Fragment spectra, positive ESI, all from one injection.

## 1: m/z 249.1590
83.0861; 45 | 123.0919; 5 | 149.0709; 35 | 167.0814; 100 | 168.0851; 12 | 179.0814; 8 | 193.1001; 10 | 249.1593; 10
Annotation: C14H21N2O2+; most likely C14H20N2O2 as [M+H]+. No structure assigned. Likely class: Benzene and substituted derivatives. tR 2.3 min.

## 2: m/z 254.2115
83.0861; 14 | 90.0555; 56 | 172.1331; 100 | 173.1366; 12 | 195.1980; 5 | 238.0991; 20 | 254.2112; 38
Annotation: The ion is C15H28NO2+. tR 2.5 min.

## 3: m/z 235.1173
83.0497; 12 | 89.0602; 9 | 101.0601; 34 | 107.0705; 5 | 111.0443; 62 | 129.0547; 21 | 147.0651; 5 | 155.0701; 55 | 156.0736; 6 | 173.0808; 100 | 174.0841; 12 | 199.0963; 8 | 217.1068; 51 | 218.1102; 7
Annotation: Fragments: 217.1068 C10H17O5+, 111.0443 C6H7O2+, 101.0601 C5H9O2+. C10H19O6+; most likely C10H18O6 as [M+H]+. No structure assigned. Likely class: Hydroxy acids and derivatives. tR 2.0 min.
Ranked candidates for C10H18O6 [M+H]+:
6-[2-(2-hydroxyethoxy)ethoxy]-6-oxohexanoic acid, O=C(O)CCCCC(=O)OCCOCCO 0.52
bis(2-hydroxyethyl) hexanedioate, O=C(CCCCC(=O)OCCO)OCCO 0.18
none of these 0.30

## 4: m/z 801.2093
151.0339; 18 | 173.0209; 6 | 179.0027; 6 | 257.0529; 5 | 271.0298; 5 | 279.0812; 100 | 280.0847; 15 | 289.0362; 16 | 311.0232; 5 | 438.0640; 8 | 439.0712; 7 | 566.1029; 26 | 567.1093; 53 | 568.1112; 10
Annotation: Unassigned. tR 1.9 min.

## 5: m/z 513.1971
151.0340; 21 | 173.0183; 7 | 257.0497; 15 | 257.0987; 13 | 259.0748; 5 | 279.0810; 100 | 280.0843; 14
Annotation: No annotation. tR 2.0 min.

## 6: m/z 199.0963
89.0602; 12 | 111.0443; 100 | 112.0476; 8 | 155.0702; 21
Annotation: The ion is C10H15O4+. tR 2.5 min.

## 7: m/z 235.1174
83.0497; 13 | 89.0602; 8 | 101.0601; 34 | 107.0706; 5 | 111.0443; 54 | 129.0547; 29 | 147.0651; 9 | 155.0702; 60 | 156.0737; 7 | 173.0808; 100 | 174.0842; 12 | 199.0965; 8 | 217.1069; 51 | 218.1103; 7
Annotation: C10H19O6+; most likely C10H18O6 as [M+H]+. No structure assigned. Likely class: Hydroxy acids and derivatives. tR 2.1 min.
Ranked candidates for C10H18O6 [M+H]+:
6-[2-(2-hydroxyethoxy)ethoxy]-6-oxohexanoic acid, O=C(O)CCCCC(=O)OCCOCCO 0.52
bis(2-hydroxyethyl) hexanedioate, O=C(CCCCC(=O)OCCO)OCCO 0.18
none of these 0.30

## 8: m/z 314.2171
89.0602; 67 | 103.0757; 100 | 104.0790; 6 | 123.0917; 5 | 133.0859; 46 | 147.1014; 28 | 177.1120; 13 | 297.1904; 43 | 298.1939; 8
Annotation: C13H32NO7+; most likely C13H28O7 as [M+NH4]+. No structure assigned. Likely class: Organooxygen compounds. tR 2.2 min.
Ranked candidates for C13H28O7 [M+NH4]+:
hexaethylene glycol monomethyl ether, COCCOCCOCCOCCOCCOCCO 0.50
none of these 0.50

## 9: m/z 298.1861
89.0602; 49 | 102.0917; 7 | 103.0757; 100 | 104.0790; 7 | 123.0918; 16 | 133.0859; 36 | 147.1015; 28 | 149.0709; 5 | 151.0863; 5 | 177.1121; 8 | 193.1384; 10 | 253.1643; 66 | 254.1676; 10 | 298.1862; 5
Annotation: C12H28NO7+; most likely C12H24O7 as [M+NH4]+. No structure assigned. tR 2.4 min.
Ranked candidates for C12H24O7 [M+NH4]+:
COCCOCCOCCOCCOCCOC=O 0.17
none of these 0.83

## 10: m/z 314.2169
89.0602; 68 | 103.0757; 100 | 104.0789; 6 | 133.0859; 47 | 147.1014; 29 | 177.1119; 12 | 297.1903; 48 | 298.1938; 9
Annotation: C13H32NO7+; most likely C13H28O7 as [M+NH4]+. No structure assigned. Likely class: Organooxygen compounds. tR 2.1 min.
Ranked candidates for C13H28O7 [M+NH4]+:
hexaethylene glycol monomethyl ether, COCCOCCOCCOCCOCCOCCO 0.50
none of these 0.50

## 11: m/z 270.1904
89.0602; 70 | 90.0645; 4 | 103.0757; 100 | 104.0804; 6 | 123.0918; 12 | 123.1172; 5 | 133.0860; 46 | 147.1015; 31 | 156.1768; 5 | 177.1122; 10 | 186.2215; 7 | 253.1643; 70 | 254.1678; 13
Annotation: Main product ions: 253.1643 C11H25O6+, 177.1122 C8H17O4+, 147.1015 C7H15O3+, 123.1172 C9H15+, 103.0757 C5H11O2+, 89.0602 C4H9O2+. 2,5,8,11,14-Pentaoxahexadecan-16-ol, COCCOCCOCCOCCOCCO; C11H24O6, [M+NH4]+. No standard was run. Likely class: Organooxygen compounds. tR 1.9 min.
Ranked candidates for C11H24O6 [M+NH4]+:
2,5,8,11,14-Pentaoxahexadecan-16-ol, COCCOCCOCCOCCOCCO 0.94
none of these 0.06

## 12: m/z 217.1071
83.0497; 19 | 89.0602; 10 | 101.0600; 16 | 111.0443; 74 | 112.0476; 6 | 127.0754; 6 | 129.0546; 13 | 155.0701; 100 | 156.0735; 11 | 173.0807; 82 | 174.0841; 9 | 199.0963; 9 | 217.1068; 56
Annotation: The ion is C10H17O5+. tR 2.5 min.

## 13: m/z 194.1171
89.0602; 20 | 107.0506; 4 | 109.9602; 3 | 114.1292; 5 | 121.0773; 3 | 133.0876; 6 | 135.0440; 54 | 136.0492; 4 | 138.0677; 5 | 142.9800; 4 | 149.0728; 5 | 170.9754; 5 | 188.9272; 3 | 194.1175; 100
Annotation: The ion is C11H16NO2+. tR 2.2 min.

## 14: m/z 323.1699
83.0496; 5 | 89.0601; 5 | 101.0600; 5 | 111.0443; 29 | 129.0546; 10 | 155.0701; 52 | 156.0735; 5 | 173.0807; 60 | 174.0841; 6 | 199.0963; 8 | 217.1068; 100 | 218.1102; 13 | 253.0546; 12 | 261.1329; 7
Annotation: The ion is C14H27O8+. Likely class: Fatty Acyls. tR 2.4 min.

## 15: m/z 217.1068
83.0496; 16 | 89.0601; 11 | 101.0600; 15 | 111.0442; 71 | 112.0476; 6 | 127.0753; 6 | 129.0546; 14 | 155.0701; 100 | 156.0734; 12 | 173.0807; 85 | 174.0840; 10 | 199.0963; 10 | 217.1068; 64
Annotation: The ion is C10H17O5+. tR 1.9 min.

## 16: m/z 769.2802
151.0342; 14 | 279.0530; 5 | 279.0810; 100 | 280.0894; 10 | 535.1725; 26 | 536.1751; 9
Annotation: No confident match or formula. tR 1.9 min.

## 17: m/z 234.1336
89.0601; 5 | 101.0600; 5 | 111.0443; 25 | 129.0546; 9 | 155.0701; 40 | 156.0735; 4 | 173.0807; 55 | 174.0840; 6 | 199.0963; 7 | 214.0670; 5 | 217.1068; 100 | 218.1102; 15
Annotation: Main product ions: 217.1068 C10H17O5+, 129.0546 C6H9O3+, 111.0443 C6H7O2+. The ion is C10H20NO5+. tR 2.4 min.

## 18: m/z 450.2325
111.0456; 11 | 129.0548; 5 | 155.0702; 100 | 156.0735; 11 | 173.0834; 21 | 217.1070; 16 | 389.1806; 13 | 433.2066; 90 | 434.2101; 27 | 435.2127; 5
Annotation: Fragments: 433.2066 C20H33O10+, 217.1070 C10H17O5+. The ion is C20H36NO10+. Likely class: Carboxylic acids and derivatives. tR 2.1 min.

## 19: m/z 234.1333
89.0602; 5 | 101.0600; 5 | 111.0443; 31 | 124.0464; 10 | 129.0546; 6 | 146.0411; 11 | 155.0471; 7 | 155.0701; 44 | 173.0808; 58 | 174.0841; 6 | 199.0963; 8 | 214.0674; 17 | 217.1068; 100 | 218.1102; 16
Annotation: The ion is C10H20NO5+. tR 2.5 min.

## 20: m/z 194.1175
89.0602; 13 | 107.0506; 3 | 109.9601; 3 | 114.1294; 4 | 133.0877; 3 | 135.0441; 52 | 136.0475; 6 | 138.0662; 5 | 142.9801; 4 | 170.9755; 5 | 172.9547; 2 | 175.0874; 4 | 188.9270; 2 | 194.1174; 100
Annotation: Assigned ions: 135.0441 C8H7O2+, 107.0506 C7H7O+. The ion is C11H16NO2+. tR 2.1 min.

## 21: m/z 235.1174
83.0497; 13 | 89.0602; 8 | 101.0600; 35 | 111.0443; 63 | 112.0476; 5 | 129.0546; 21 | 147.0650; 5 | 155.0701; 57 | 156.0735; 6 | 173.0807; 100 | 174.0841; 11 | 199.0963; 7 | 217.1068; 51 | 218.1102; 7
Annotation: Fragments: 217.1068 C10H17O5+, 129.0546 C6H9O3+, 111.0443 C6H7O2+, 101.0600 C5H9O2+, 89.0602 C4H9O2+, 83.0497 C5H7O+. C10H19O6+; most likely C10H18O6 as [M+H]+. No structure assigned. Likely class: Hydroxy acids and derivatives. tR 1.9 min.
Ranked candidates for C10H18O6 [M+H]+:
6-[2-(2-hydroxyethoxy)ethoxy]-6-oxohexanoic acid, O=C(O)CCCCC(=O)OCCOCCO 0.52
bis(2-hydroxyethyl) hexanedioate, O=C(CCCCC(=O)OCCO)OCCO 0.18
none of these 0.30

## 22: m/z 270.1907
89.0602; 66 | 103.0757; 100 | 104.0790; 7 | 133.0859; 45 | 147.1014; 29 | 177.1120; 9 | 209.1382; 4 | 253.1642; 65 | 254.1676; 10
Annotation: 2,5,8,11,14-Pentaoxahexadecan-16-ol, COCCOCCOCCOCCOCCO; C11H24O6, [M+NH4]+. No standard was run. Likely class: Organooxygen compounds. tR 1.9 min.
Ranked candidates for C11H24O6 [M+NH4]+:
2,5,8,11,14-Pentaoxahexadecan-16-ol, COCCOCCOCCOCCOCCO 0.95
none of these 0.05

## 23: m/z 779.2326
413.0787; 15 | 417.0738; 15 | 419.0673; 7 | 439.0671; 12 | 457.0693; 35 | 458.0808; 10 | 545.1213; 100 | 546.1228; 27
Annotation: No confident match or formula. tR 1.9 min.

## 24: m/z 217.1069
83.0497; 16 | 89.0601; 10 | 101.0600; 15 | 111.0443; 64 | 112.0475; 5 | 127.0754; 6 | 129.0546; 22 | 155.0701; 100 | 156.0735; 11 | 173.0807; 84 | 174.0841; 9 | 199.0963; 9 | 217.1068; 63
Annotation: Peaks explained: 129.0546 C6H9O3+, 111.0443 C6H7O2+, 101.0600 C5H9O2+, 83.0497 C5H7O+. The ion is C10H17O5+. tR 2.4 min.

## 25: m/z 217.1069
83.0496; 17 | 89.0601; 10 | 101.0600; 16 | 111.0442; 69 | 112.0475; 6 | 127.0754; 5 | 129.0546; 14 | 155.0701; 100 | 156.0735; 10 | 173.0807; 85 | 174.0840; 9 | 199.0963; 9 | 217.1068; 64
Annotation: The ion is C10H17O5+. tR 1.8 min.

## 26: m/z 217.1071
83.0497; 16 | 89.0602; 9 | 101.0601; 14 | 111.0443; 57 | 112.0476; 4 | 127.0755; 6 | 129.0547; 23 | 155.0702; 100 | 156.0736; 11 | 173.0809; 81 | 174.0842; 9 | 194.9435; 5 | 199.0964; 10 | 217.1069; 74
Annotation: The ion is C10H17O5+. tR 2.3 min.

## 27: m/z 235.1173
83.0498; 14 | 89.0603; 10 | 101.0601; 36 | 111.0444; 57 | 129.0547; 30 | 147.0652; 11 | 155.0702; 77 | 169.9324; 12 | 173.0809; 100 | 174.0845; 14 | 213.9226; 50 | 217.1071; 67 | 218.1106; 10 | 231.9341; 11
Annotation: C10H19O6+; most likely C10H18O6 as [M+H]+. No structure assigned. tR 2.3 min.
Ranked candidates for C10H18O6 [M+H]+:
6-[2-(2-hydroxyethoxy)ethoxy]-6-oxohexanoic acid, O=C(O)CCCCC(=O)OCCOCCO 0.10
bis(2-hydroxyethyl) hexanedioate, O=C(CCCCC(=O)OCCO)OCCO 0.06
none of these 0.84

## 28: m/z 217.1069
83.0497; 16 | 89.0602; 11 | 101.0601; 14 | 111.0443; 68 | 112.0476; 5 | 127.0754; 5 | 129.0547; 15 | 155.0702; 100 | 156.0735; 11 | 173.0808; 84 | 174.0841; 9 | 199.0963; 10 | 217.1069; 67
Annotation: The ion is C10H17O5+. tR 2.0 min.

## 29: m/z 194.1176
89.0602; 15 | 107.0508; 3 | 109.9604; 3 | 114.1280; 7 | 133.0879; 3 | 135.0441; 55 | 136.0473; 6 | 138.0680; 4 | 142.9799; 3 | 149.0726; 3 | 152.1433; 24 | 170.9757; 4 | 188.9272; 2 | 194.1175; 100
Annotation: The ion is C11H16NO2+. tR 2.3 min.

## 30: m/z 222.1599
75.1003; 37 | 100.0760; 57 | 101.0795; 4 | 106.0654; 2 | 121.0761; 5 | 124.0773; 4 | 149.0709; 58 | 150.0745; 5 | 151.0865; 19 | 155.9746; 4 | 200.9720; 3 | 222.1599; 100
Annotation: C12H20N3O+; most likely C12H19N3O as [M+H]+. No structure assigned. Likely class: Benzene and substituted derivatives. tR 2.0 min.
Ranked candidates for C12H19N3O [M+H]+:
3-(3-amino-4-methylphenyl)-1,1-diethylurea, CCN(CC)C(=O)Nc1ccc(C)c(N)c1 0.12
3-(3-amino-2-methylphenyl)-1,1-diethylurea, CCN(CC)C(=O)Nc1cccc(N)c1C 0.11
3-(5-amino-2-methylphenyl)-1,1-diethylurea, CCN(CC)C(=O)Nc1cc(N)ccc1C 0.08
none of these 0.69

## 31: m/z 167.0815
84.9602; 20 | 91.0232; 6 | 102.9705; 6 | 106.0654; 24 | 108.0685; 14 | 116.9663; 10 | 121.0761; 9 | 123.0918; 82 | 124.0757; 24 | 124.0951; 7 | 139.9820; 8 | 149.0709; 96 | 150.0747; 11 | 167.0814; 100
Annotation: Fragments: 149.0709 C8H9N2O+, 123.0918 C7H11N2+. C8H11N2O2+; most likely C8H10N2O2 as [M+H]+. No structure assigned. tR 2.3 min.

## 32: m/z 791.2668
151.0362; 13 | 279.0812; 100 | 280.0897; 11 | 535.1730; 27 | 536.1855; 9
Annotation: Unassigned. tR 2.0 min.

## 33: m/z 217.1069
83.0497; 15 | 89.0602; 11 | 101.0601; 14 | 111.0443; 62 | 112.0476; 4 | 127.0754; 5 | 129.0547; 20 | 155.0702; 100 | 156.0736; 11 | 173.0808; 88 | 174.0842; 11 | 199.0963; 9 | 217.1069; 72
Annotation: The ion is C10H17O5+. Possibly formed in the source. tR 2.1 min.

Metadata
Species: Homo sapiens
Acquired on: Q Exactive
Study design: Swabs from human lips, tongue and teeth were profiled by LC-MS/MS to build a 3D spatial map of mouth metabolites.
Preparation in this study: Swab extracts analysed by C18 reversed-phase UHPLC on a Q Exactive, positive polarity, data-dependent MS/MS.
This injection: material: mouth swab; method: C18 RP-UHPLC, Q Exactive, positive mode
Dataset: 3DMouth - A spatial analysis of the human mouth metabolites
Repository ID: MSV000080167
